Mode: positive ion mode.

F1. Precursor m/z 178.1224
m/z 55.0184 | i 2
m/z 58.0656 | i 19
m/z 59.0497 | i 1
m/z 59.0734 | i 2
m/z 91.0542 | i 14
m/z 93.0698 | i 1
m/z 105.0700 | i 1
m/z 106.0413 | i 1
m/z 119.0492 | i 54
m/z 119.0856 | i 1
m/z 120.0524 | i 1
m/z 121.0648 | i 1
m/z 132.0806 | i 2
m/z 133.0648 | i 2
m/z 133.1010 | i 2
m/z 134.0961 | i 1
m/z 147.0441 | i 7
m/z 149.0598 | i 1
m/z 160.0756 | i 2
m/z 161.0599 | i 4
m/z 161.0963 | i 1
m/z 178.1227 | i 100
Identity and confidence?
The ion is C11H16NO+. Elutes at 2.8 min.
Peak assignments: 58.0656 = C3H8N+; 91.0542 = C7H7+ (loss of C4H9NO); 119.0492 = C8H7O+ (loss of C3H9N); 133.0648 = C9H9O+ (loss of C2H7N); 178.1227 = precursor
Possible structures for C11H16NO [M]+ (probability): (2-formylphenyl)methyl-trimethylazanium, C[N+](C)(C)Cc1ccccc1C=O (16%); trimethyl(phenacyl)azanium, C[N+](C)(C)CC(=O)c1ccccc1 (9%); (3-formylphenyl)methyl-trimethylazanium, C[N+](C)(C)Cc1cccc(C=O)c1 (6%); other (69%)

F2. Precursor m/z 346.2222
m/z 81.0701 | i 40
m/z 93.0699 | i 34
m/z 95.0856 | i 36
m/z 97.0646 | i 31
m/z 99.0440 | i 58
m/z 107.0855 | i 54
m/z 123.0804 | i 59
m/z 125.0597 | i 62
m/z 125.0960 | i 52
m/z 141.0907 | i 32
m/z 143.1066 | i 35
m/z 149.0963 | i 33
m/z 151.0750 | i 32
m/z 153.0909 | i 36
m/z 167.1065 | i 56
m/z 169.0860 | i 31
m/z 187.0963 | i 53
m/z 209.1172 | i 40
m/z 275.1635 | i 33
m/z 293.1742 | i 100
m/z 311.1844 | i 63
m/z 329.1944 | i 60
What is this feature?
Ion C17H32NO6+, likely [M+NH4]+ of C17H28O6; structure open. Elutes at 2.8 min.
Peak assignments: 81.0701 = C6H9+; 93.0699 = C7H9+; 95.0856 = C7H11+; 97.0646 = C6H9O+; 99.0440 = C5H7O2+; 107.0855 = C8H11+; 125.0597 = C7H9O2+; 141.0907 = C8H13O2+; 143.1066 = C8H15O2+; 149.0963 = C10H13O+; 151.0750 = C9H11O2+; 153.0909 = C9H13O2+; 167.1065 = C10H15O2+; 169.0860 = C9H13O3+; 187.0963 = C9H15O4+; 275.1635 = C17H23O3+ (loss of H9NO3); 293.1742 = C17H25O4+ (loss of 2 H2O + NH3); 311.1844 = C17H27O5+ (loss of H2O + NH3); 329.1944 = C17H29O6+ (loss of NH3)

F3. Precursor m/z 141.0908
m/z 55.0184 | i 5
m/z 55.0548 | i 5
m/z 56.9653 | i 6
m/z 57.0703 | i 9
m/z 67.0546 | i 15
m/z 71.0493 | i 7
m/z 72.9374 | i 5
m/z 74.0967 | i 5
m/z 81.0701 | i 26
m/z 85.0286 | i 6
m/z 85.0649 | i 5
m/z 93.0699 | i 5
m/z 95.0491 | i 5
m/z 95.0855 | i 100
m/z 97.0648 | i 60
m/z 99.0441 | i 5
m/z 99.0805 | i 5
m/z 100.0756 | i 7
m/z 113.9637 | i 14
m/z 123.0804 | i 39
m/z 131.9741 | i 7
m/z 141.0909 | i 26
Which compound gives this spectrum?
The ion is C8H13O2+. Elutes at 2.9 min.
Peak assignments: 55.0184 = C3H3O+ (loss of C5H10O); 55.0548 = C4H7+ (loss of C4H6O2); 57.0703 = C4H9+ (loss of C4H4O2); 67.0546 = C5H7+ (loss of C3H6O2); 71.0493 = C4H7O+ (loss of C4H6O); 81.0701 = C6H9+ (loss of C2H4O2); 85.0286 = C4H5O2+ (loss of C4H8); 85.0649 = C5H9O+ (loss of C3H4O); 93.0699 = C7H9+ (loss of CH4O2); 95.0491 = C6H7O+ (loss of C2H6O); 95.0855 = C7H11+ (loss of CH2O2); 97.0648 = C6H9O+ (loss of C2H4O); 99.0441 = C5H7O2+ (loss of C3H6); 99.0805 = C6H11O+ (loss of C2H2O); 141.0909 = precursor

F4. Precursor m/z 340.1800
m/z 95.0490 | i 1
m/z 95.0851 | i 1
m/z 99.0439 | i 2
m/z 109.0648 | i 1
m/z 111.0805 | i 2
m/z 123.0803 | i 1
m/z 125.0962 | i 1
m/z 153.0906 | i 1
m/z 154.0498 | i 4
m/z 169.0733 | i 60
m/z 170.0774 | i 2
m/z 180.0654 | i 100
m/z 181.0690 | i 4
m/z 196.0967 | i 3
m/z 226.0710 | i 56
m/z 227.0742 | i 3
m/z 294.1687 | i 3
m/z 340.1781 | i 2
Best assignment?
Not annotated. Elutes at 2.9 min.

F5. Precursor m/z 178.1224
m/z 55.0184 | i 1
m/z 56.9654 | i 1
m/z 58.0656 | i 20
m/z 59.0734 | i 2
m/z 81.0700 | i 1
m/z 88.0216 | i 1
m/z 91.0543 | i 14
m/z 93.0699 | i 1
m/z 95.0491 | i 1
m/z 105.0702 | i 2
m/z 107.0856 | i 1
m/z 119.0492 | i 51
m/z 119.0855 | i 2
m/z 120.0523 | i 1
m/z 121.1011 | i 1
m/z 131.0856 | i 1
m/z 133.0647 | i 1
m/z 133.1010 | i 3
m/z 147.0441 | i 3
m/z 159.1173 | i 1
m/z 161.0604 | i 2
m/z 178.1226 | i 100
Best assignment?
The ion is C11H16NO+. Elutes at 3.0 min.
Peak assignments: 58.0656 = C3H8N+; 91.0543 = C7H7+ (loss of C4H9NO); 119.0492 = C8H7O+ (loss of C3H9N); 178.1226 = precursor
Possible structures for C11H16NO [M]+ (probability): (2-formylphenyl)methyl-trimethylazanium, C[N+](C)(C)Cc1ccccc1C=O (16%); trimethyl(phenacyl)azanium, C[N+](C)(C)CC(=O)c1ccccc1 (9%); (3-formylphenyl)methyl-trimethylazanium, C[N+](C)(C)Cc1cccc(C=O)c1 (6%); other (69%)

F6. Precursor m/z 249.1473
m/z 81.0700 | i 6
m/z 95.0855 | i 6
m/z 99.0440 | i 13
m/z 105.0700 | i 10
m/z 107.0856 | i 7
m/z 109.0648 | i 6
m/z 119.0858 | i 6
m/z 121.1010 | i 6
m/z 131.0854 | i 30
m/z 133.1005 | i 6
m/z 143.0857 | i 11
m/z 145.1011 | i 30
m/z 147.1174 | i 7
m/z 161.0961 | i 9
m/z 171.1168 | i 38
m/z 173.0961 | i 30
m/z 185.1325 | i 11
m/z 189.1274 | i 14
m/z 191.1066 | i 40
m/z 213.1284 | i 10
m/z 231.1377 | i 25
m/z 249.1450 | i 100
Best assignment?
Not annotated. Elutes at 3.0 min.

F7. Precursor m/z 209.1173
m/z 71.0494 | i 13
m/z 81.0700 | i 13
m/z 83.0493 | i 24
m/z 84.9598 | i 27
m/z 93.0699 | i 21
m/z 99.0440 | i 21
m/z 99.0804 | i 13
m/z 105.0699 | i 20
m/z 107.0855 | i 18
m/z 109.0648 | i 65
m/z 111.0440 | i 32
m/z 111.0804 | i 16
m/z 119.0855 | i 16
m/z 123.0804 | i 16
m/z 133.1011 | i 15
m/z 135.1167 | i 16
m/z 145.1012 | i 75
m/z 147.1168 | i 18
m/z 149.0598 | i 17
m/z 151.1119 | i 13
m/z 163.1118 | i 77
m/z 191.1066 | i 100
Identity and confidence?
The ion is C12H17O3+. May be an in-source fragment. Elutes at 3.0 min.
Peak assignments: 71.0494 = C4H7O+; 81.0700 = C6H9+; 83.0493 = C5H7O+; 93.0699 = C7H9+; 99.0440 = C5H7O2+; 99.0804 = C6H11O+; 105.0699 = C8H9+; 107.0855 = C8H11+; 109.0648 = C7H9O+; 111.0440 = C6H7O2+ (loss of C6H10O); 111.0804 = C7H11O+ (loss of C5H6O2); 119.0855 = C9H11+ (loss of C3H6O3); 135.1167 = C10H15+ (loss of C2H2O3); 145.1012 = C11H13+ (loss of CH2O2 + H2O); 147.1168 = C11H15+ (loss of CH2O3); 149.0598 = C9H9O2+ (loss of C3H8O); 151.1119 = C10H15O+ (loss of C2H2O2); 163.1118 = C11H15O+ (loss of CH2O2); 191.1066 = C12H15O2+ (loss of H2O)

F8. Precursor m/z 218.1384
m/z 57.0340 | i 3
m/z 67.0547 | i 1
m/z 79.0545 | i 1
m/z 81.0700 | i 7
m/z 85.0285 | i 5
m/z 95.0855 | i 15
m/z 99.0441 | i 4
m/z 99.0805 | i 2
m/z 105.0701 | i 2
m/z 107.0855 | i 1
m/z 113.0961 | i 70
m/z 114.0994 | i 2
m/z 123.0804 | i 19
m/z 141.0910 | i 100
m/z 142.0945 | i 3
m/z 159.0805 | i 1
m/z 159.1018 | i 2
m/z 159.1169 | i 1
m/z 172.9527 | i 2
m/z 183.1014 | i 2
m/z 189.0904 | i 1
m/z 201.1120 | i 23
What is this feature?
The ion is C10H20NO4+. Elutes at 3.0 min.
Peak assignments: 81.0700 = C6H9+; 85.0285 = C4H5O2+; 95.0855 = C7H11+; 99.0441 = C5H7O2+; 113.0961 = C7H13O+; 141.0910 = C8H13O2+ (loss of C2H7NO2); 201.1120 = C10H17O4+ (loss of NH3)

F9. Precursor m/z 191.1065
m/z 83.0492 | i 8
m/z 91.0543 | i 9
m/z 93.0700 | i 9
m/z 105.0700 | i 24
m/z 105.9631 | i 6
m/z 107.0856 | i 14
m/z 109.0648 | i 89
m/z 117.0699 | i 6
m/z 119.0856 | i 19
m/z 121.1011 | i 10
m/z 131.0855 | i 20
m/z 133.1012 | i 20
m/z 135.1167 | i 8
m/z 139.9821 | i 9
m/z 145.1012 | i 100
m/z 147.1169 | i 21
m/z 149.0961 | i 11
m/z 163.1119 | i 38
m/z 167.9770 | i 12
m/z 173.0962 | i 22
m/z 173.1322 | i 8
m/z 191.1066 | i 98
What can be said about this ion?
The ion is C12H15O2+. Elutes at 3.0 min.
Peak assignments: 83.0492 = C5H7O+; 91.0543 = C7H7+; 93.0700 = C7H9+ (loss of C5H6O2); 105.0700 = C8H9+ (loss of C4H6O2); 107.0856 = C8H11+ (loss of C4H4O2); 109.0648 = C7H9O+ (loss of C5H6O); 117.0699 = C9H9+ (loss of C3H6O2); 119.0856 = C9H11+ (loss of C3H4O2); 131.0855 = C10H11+ (loss of C2H4O2); 135.1167 = C10H15+ (loss of C2O2); 145.1012 = C11H13+ (loss of CH2O2); 147.1169 = C11H15+ (loss of CO2); 149.0961 = C10H13O+ (loss of C2H2O); 163.1119 = C11H15O+ (loss of CO); 173.0962 = C12H13O+ (loss of H2O); 191.1066 = precursor

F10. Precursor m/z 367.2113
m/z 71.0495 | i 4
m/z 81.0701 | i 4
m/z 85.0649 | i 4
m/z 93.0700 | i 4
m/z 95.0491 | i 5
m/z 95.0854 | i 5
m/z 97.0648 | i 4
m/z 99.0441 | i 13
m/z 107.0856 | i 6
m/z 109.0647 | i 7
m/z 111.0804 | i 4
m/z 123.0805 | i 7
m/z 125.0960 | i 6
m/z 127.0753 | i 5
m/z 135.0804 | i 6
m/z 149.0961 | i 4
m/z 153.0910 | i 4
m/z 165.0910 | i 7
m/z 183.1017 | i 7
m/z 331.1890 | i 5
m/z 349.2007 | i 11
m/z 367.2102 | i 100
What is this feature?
The ion is C20H31O6+. Elutes at 3.1 min.
Peak assignments: 71.0495 = C4H7O+; 81.0701 = C6H9+; 85.0649 = C5H9O+; 93.0700 = C7H9+; 95.0491 = C6H7O+; 95.0854 = C7H11+; 97.0648 = C6H9O+; 99.0441 = C5H7O2+; 107.0856 = C8H11+; 109.0647 = C7H9O+; 111.0804 = C7H11O+; 127.0753 = C7H11O2+; 135.0804 = C9H11O+; 149.0961 = C10H13O+; 153.0910 = C9H13O2+; 165.0910 = C10H13O2+; 183.1017 = C10H15O3+; 331.1890 = C20H27O4+ (loss of 2 H2O); 349.2007 = C20H29O5+ (loss of H2O); 367.2102 = precursor

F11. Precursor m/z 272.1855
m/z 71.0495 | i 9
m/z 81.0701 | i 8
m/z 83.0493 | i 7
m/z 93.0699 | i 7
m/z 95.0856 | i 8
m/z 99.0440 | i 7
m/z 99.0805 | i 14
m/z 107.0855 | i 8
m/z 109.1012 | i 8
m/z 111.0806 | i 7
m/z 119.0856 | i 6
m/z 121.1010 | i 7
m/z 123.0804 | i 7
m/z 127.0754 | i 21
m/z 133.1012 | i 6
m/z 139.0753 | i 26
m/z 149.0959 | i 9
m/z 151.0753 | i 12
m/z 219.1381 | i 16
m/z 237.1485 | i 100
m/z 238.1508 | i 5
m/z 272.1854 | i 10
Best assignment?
Ion C14H26NO4+, likely [M+NH4]+ of C14H22O4; structure open. Elutes at 3.1 min.
Peak assignments: 71.0495 = C4H7O+; 81.0701 = C6H9+; 83.0493 = C5H7O+; 93.0699 = C7H9+; 95.0856 = C7H11+; 99.0440 = C5H7O2+; 99.0805 = C6H11O+; 107.0855 = C8H11+; 109.1012 = C8H13+; 111.0806 = C7H11O+; 119.0856 = C9H11+; 127.0754 = C7H11O2+; 139.0753 = C8H11O2+; 149.0959 = C10H13O+; 219.1381 = C14H19O2+ (loss of 2 H2O + NH3); 237.1485 = C14H21O3+ (loss of H2O + NH3); 272.1854 = precursor
Possible structures for C14H22O4 [M+NH4]+ (probability): tetradecane-2,5,8,11-tetrone, CCCC(=O)CCC(=O)CCC(=O)CCC(C)=O (15%); other (85%)

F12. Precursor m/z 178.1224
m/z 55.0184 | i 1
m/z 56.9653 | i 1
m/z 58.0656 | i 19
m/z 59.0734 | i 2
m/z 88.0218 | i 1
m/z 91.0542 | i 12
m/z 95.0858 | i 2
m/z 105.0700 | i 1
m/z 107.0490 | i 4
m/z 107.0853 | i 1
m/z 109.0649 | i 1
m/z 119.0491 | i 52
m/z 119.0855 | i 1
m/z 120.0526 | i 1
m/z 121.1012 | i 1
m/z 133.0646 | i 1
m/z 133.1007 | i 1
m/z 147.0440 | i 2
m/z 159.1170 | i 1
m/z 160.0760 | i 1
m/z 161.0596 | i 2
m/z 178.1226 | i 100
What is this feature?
The ion is C11H16NO+. Elutes at 3.1 min.
Peak assignments: 58.0656 = C3H8N+; 91.0542 = C7H7+ (loss of C4H9NO); 107.0490 = C7H7O+ (loss of C4H9N); 119.0491 = C8H7O+ (loss of C3H9N); 178.1226 = precursor
Possible structures for C11H16NO [M]+ (probability): (2-formylphenyl)methyl-trimethylazanium, C[N+](C)(C)Cc1ccccc1C=O (16%); trimethyl(phenacyl)azanium, C[N+](C)(C)CC(=O)c1ccccc1 (9%); (3-formylphenyl)methyl-trimethylazanium, C[N+](C)(C)Cc1cccc(C=O)c1 (6%); other (69%)

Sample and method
Sample origin: Homo sapiens
Mass spectrometer: Q Exactive
Method: C18 positive ESI, Q Exactive
Clinical group: healthy
Material: anal region
Extract: ethanol-water (9:1)
Project: Amerindians UrbanizationGradient
Keywords: feces, urine, skin, urban
MassIVE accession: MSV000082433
